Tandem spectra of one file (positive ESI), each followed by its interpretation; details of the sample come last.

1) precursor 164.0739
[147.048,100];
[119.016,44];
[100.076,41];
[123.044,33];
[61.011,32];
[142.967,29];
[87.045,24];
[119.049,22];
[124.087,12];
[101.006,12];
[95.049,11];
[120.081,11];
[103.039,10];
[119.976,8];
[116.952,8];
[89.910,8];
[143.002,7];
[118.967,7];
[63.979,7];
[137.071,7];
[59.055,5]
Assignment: Ion formula C6H14NO2S+; adduct and structure open. Confidence 0.99. tR 0.4 min.
Fragment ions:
m/z 61.011 C2H5S+
m/z 87.045 C4H7O2+ loss of C2H7NS
m/z 95.049 C6H7O+ loss of H7NOS
m/z 100.076 C5H10NO+ loss of CH4OS
m/z 101.006 C4H5OS+ loss of C2H9NO
m/z 119.016 C4H7O2S+ loss of C2H7N
m/z 147.048 C6H11O2S+ loss of NH3

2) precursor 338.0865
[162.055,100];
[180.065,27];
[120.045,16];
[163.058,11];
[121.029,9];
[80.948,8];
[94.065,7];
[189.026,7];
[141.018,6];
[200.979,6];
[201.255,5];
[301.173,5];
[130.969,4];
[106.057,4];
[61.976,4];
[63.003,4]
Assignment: Ion formula C15H16NO8+; adduct and structure open. Confidence 0.97. tR 0.7 min.
Fragment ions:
m/z 94.065 C6H8N+
m/z 120.045 C7H6NO+
m/z 121.029 C7H5O2+
m/z 141.018 C6H5O4+
m/z 162.055 C9H8NO2+
m/z 180.065 C9H10NO3+

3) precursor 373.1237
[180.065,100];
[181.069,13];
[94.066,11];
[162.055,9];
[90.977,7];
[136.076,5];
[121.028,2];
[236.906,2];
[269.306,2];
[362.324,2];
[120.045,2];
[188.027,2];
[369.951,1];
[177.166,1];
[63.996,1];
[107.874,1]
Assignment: C15H21N2O9+; most likely C15H17NO9 as [M+NH4]+. No structure assigned. Likely class: Organooxygen compounds. Confidence 0.99. tR 1.1 min.
Chance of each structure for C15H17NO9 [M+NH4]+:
CC(=O)Nc1ccc(C(=O)OC2OC(C(=O)O)C(O)C(O)C2O)cc1 (in silico): 0.20
not listed: 0.80
Fragment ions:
m/z 94.066 C6H8N+
m/z 136.076 C8H10NO+
m/z 162.055 C9H8NO2+
m/z 180.065 C9H10NO3+

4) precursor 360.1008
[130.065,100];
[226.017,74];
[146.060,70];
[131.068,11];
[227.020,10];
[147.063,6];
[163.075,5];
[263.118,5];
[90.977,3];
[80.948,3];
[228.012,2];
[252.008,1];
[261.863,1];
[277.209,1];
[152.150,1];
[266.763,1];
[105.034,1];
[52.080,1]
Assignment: C17H18N3O4S+ fits the precursor and fragments; [M+H]+ of C17H17N3O4S. Structure not assigned. tR 3.7 min.
Fragment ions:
m/z 130.065 C9H8N+
m/z 146.060 C9H8NO+
m/z 163.075 C10H11O2+
m/z 226.017 C9H8NO4S+
m/z 263.118 C17H15N2O+ loss of H3NO3S

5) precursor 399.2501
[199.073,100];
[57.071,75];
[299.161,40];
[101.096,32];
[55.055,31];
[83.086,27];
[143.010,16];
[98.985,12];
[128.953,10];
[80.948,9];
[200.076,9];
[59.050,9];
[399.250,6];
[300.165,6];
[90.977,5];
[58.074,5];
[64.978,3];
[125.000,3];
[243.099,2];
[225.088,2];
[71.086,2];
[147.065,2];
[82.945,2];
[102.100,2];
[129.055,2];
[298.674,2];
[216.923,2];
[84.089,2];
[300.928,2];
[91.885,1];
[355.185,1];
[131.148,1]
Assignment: Ion formula C18H40O7P+; adduct and structure open. Confidence 1.00. tR 5.6 min.
Fragment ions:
m/z 55.055 C4H7+
m/z 57.071 C4H9+
m/z 59.050 C3H7O+
m/z 83.086 C6H11+
m/z 98.985 H4O4P+
m/z 101.096 C6H13O+
m/z 143.010 C2H8O5P+
m/z 199.073 C6H16O5P+
m/z 299.161 C12H28O6P+
m/z 399.250 C18H40O7P+ (precursor)

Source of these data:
Source: Homo sapiens
MS platform: Q Exactive
Study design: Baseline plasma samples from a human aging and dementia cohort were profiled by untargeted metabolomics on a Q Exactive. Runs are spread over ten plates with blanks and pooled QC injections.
Material: blood plasma
Study: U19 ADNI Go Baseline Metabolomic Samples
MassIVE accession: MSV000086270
